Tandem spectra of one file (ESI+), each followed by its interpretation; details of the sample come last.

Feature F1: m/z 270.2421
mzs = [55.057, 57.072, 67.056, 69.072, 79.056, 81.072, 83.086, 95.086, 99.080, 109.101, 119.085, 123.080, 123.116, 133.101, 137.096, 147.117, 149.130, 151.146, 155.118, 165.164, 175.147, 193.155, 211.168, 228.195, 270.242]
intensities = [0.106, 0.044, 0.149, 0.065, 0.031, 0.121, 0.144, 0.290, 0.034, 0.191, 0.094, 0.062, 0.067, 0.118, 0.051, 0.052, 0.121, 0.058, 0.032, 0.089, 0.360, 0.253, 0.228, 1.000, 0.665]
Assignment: Composition C16H32NO2+; not identified further. Retention 3.0 min.
Peaks: 83.086: C6H11+ | 95.086: C7H11+ | 109.101: C8H13+ | 119.085: C9H11+ | 123.080: C8H11O+ | 123.116: C9H15+ | 133.101: C10H13+ | 137.096: C9H13O+ | 147.117: C11H15+ | 165.164: C12H21+ | 175.147: C13H19+ (loss of C3H13NO2) | 211.168: C13H23O2+ (loss of C3H9N) | 228.195: C13H26NO2+ (loss of C3H6) | 270.242: precursor

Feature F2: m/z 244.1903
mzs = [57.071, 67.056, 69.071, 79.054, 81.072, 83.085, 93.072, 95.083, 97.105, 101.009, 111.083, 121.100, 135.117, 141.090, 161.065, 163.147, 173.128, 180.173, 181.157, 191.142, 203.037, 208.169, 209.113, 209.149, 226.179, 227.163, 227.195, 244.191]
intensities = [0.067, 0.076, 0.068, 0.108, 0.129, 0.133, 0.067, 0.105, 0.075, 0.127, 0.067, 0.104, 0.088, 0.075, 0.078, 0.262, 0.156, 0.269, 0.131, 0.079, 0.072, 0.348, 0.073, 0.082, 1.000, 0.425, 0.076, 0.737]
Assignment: C13H26NO3+; most likely C13H25NO3 as [M+H]+. No structure assigned. Class: Fatty Acyls. Retention 3.1 min.
Peaks: 69.071: C5H9+ | 79.054: C6H7+ | 83.085: C6H11+ | 121.100: C9H13+ | 135.117: C10H15+ | 141.090: C8H13O2+ | 163.147: C12H19+ (loss of CH7NO3) | 180.173: C12H22N+ (loss of CH2O2 + H2O) | 181.157: C12H21O+ (loss of CH5NO2) | 191.142: C13H19O+ (loss of 2 H2O + NH3) | 208.169: C13H22NO+ (loss of 2 H2O) | 226.179: C13H24NO2+ (loss of H2O) | 227.163: C13H23O3+ (loss of NH3) | 244.191: precursor
Possible structures for C13H25NO3 [M+H]+ (probability): 13-amino-13-oxotridecanoic acid, NC(=O)CCCCCCCCCCCC(=O)O (in silico) (0.21) | other (0.79)

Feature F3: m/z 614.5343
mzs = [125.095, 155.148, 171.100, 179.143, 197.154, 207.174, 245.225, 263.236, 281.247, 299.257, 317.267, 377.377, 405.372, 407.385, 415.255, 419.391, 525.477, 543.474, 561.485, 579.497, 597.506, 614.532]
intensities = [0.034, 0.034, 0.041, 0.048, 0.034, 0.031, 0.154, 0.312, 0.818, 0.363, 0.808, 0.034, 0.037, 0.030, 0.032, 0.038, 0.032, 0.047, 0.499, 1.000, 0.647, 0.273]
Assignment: C36H72NO6+; most likely C36H68O6 as [M+NH4]+. No structure assigned. Retention 3.1 min.
Peaks: 171.100: C9H15O3+ | 179.143: C12H19O+ | 245.225: C18H29+ | 263.236: C18H31O+ | 281.247: C18H33O2+ | 299.257: C18H35O3+ | 317.267: C18H37O4+ | 543.474: C36H63O3+ (loss of H9NO3) | 561.485: C36H65O4+ (loss of 2 H2O + NH3) | 579.497: C36H67O5+ (loss of H2O + NH3) | 597.506: C36H69O6+ (loss of NH3) | 614.532: precursor

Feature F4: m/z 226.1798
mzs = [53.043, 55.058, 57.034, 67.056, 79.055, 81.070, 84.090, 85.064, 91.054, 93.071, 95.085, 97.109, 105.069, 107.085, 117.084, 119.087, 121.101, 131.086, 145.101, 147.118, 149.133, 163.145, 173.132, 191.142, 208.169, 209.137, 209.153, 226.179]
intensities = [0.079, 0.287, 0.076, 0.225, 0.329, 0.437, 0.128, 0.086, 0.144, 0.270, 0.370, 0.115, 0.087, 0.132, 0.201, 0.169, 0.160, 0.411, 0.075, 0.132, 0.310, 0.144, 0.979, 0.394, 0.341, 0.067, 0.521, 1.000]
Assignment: Composition C13H24NO2+; not identified further. May be an in-source fragment of F2. Retention 3.1 min.
Peaks: 57.034: C3H5O+ | 79.055: C6H7+ | 81.070: C6H9+ | 85.064: C5H9O+ | 91.054: C7H7+ | 93.071: C7H9+ | 95.085: C7H11+ | 105.069: C8H9+ | 107.085: C8H11+ | 121.101: C9H13+ | 131.086: C10H11+ (loss of C3H13NO2) | 145.101: C11H13+ (loss of C2H11NO2) | 149.133: C11H17+ (loss of C2H7NO2) | 173.132: C13H17+ (loss of 2 H2O + NH3) | 191.142: C13H19O+ (loss of H2O + NH3) | 208.169: C13H22NO+ (loss of H2O) | 209.153: C13H21O2+ (loss of NH3) | 226.179: precursor

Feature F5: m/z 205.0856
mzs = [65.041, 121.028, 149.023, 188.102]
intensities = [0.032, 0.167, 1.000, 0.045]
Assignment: Composition C12H13O3+; not identified further. Class: Benzene and substituted derivatives. Retention 3.4 min.
Peaks: 121.028: C7H5O2+ (loss of C5H8O) | 149.023: C8H5O3+ (loss of C4H8)

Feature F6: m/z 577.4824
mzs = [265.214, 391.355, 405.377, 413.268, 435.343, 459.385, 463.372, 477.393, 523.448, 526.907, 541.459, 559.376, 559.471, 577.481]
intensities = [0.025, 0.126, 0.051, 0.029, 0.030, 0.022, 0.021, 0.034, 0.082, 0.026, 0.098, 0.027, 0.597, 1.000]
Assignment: Ion formula probably C36H65O5+. Retention 3.5 min.
Peaks: 265.214: C17H29O2+ | 391.355: C26H47O2+ | 435.343: C27H47O4+ | 477.393: C30H53O4+ | 523.448: C36H59O2+ (loss of 3 H2O) | 541.459: C36H61O3+ (loss of 2 H2O) | 559.471: C36H63O4+ (loss of H2O) | 577.481: precursor

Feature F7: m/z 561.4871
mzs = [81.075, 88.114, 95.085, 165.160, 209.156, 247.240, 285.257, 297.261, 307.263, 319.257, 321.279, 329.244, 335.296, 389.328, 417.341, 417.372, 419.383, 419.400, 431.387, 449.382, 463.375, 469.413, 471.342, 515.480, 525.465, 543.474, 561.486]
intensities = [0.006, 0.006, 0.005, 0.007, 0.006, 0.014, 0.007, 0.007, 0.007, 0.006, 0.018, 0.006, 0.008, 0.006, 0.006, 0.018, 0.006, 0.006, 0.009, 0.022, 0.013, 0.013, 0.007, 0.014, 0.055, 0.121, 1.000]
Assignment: Ion formula probably C36H65O4+. Retention 3.6 min.
Peaks: 95.085: C7H11+ | 247.240: C18H31+ | 285.257: C21H33+ | 307.263: C20H35O2+ | 321.279: C21H37O2+ | 417.372: C28H49O2+ | 431.387: C29H51O2+ | 463.375: C29H51O4+ (loss of C7H14) | 515.480: C35H63O2+ (loss of CH2O2) | 525.465: C36H61O2+ (loss of 2 H2O) | 543.474: C36H63O3+ (loss of H2O) | 561.486: precursor

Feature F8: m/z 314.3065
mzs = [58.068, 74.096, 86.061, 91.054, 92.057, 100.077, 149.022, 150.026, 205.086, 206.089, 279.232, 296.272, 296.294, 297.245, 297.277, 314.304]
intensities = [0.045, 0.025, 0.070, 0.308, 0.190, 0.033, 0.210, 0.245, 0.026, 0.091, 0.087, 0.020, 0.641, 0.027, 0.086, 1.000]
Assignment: C19H40NO2+; most likely C19H39NO2 as [M+H]+. No structure assigned. Retention 3.7 min.
Peaks: 86.061: C4H8NO+ | 91.054: C7H7+ | 296.294: C19H38NO+ (loss of H2O) | 297.277: C19H37O2+ (loss of NH3) | 314.304: precursor
Possible structures for C19H39NO2 [M+H]+ (probability): 3-hydroxytetradecanoyl amylamine, CCCCCCCCCCCC(O)CC(=O)NCCCCC (0.08) | Heptadecanoyl Ethanolamide, CCCCCCCCCCCCCCCCC(=O)NCCO (0.03) | other (0.89)

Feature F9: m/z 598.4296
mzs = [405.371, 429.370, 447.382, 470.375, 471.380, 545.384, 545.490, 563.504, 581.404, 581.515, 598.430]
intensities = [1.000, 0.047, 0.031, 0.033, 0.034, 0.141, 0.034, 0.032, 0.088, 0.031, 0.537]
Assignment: C33H60NO8+; most likely C33H56O8 as [M+NH4]+. No structure assigned. Retention 3.9 min.
Peaks: 405.371: C27H49O2+ | 429.370: C29H49O2+ | 545.384: C33H53O6+ (loss of 2 H2O + NH3) | 581.404: C33H57O8+ (loss of NH3) | 598.430: precursor
Possible structures for C33H56O8 [M+NH4]+ (probability): CCCCCCCCCCCCCCCCCCCCCc1cc(O)cc(OC2OC(C(=O)O)C(O)C(O)C2O)c1 (in silico) (0.21) | other (0.79)

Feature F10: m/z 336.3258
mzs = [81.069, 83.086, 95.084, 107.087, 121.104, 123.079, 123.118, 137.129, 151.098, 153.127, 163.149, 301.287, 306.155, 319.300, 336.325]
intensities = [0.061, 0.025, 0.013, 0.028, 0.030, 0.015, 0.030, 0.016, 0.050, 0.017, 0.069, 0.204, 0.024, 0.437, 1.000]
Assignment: Composition C22H42NO+; not identified further. Retention 3.9 min.
Peaks: 81.069: C6H9+ | 83.086: C6H11+ | 123.118: C9H15+ | 163.149: C12H19+ | 301.287: C22H37+ (loss of H2O + NH3) | 319.300: C22H39O+ (loss of NH3) | 336.325: precursor

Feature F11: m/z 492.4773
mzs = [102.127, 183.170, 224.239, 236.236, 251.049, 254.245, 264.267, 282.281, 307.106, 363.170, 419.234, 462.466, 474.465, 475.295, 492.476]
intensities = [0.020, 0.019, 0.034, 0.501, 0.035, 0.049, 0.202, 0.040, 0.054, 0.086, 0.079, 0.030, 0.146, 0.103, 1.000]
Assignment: Composition C32H62NO2+; not identified further. Class: Sphingolipids. Retention 5.2 min.
Peaks: 102.127: C6H16N+ | 236.236: C16H30N+ | 264.267: C18H34N+ | 462.466: C31H60NO+ (loss of CH2O) | 474.465: C32H60NO+ (loss of H2O) | 492.476: precursor

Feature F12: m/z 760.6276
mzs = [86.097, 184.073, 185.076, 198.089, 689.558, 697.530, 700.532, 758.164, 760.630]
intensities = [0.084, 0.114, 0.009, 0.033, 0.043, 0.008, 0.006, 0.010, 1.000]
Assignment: Composition C42H87N3O6P+; not identified further. Retention 5.2 min.
Peaks: 86.097: C5H12N+ | 184.073: C5H15NO4P+ | 198.089: C6H17NO4P+ | 689.558: C38H78N2O6P+ (loss of C4H9N) | 760.630: precursor

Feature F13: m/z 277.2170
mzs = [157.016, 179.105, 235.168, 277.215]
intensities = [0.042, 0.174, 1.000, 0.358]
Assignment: C18H29O2+; most likely C18H28O2 as [M+H]+. No structure assigned. Retention 5.3 min.
Peaks: 179.105: C11H15O2+ (loss of C7H14) | 235.168: C15H23O2+ (loss of C3H6) | 277.215: precursor

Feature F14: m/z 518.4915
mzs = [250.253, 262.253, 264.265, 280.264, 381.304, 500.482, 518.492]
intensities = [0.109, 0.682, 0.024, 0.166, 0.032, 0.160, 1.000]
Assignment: Composition C34H64NO2+; not identified further. Retention 5.4 min.
Peaks: 250.253: C17H32N+ | 262.253: C18H32N+ | 280.264: C18H34NO+ | 500.482: C34H62NO+ (loss of H2O) | 518.492: precursor

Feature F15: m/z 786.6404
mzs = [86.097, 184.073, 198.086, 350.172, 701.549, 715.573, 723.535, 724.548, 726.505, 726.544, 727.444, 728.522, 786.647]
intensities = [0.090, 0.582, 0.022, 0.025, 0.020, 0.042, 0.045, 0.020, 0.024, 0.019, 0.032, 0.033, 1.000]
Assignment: Ion formula probably C45H89NO7P+. This ion alone may not settle the call. Retention 5.4 min.
Peaks: 86.097: C5H12N+ | 184.073: C5H15NO4P+ | 715.573: C45H80O4P+ (loss of H9NO3)

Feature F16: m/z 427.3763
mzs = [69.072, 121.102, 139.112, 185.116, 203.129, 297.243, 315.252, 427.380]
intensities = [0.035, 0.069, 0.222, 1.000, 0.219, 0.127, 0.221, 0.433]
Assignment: C26H51O4+; most likely C26H50O4 as [M+H]+. No structure assigned. Class: Fatty Acyls. Retention 5.6 min.
Peaks: 121.102: C9H13+ | 139.112: C9H15O+ | 185.116: C10H17O3+ | 297.243: C18H33O3+ | 315.252: C18H35O4+ | 427.380: precursor
Possible structures for C26H50O4 [M+H]+ (probability): Dioctyl sebacate, CCCCCCCCOC(=O)CCCCCCCCC(=O)OCCCCCCCC (0.30) | bis (2ethylhexyl) sebacate, CCCCC(CC)COC(=O)CCCCCCCCC(=O)OCC(CC)CCCC (0.14) | bis(6-methylheptyl) decanedioate, CC(C)CCCCCOC(=O)CCCCCCCCC(=O)OCCCCCC(C)C (0.04) | other (0.52)

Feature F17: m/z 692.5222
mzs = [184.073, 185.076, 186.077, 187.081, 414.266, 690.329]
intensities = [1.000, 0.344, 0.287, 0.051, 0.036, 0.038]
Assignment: [M+H]+ of PC 29:0, C37H74NO8P (rule-based lipid annotation). Retention 5.6 min.
Peaks: 184.073: C5H15NO4P+

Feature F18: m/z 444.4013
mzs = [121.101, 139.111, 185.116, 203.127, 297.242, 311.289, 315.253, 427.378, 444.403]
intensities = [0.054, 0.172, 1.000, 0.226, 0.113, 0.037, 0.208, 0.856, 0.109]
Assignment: C26H54NO4+; most likely C26H50O4 as [M+NH4]+. No structure assigned. Class: Fatty Acyls. Retention 5.7 min.
Peaks: 121.101: C9H13+ | 139.111: C9H15O+ | 185.116: C10H17O3+ | 203.127: C10H19O4+ | 315.253: C18H35O4+ | 427.378: C26H51O4+ (loss of NH3) | 444.403: precursor
Possible structures for C26H50O4 [M+NH4]+ (probability): Dioctyl sebacate, CCCCCCCCOC(=O)CCCCCCCCC(=O)OCCCCCCCC (0.30) | bis (2ethylhexyl) sebacate, CCCCC(CC)COC(=O)CCCCCCCCC(=O)OCC(CC)CCCC (0.09) | bis(6-methylheptyl) decanedioate, CC(C)CCCCCOC(=O)CCCCCCCCC(=O)OCCCCCC(C)C (0.07) | other (0.54)

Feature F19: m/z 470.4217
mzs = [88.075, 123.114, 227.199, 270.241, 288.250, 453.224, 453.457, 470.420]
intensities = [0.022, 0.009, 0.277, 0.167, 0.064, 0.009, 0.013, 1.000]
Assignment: Composition C28H56NO4+; not identified further. Class: Fatty Acyls. Retention 5.7 min.
Peaks: 88.075: C4H10NO+ | 227.199: C14H27O2+ | 270.241: C16H32NO2+ | 470.420: precursor

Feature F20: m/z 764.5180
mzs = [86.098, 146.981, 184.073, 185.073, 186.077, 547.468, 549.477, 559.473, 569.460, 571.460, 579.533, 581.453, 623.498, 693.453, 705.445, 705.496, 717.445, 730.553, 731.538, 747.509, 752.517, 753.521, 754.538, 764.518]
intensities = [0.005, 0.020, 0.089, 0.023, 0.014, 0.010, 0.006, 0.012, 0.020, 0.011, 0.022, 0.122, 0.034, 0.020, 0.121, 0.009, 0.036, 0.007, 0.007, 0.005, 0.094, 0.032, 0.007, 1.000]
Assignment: Composition C41H76NNaO8P+; not identified further. Class: Glycerophospholipids. Retention 5.7 min.
Peaks: 146.981: C2H5NaO4P+ | 559.473: C36H63O4+ | 623.498: C39H68NaO4+ | 705.445: C38H67NaO8P+ (loss of C3H9N) | 764.518: precursor

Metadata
Organism: Homo sapiens
Preparation in this study: Serum lipid extraction.
Method: LC-QTOF positive mode
Material: serum
Clinical group: benign multiple sclerosis
Data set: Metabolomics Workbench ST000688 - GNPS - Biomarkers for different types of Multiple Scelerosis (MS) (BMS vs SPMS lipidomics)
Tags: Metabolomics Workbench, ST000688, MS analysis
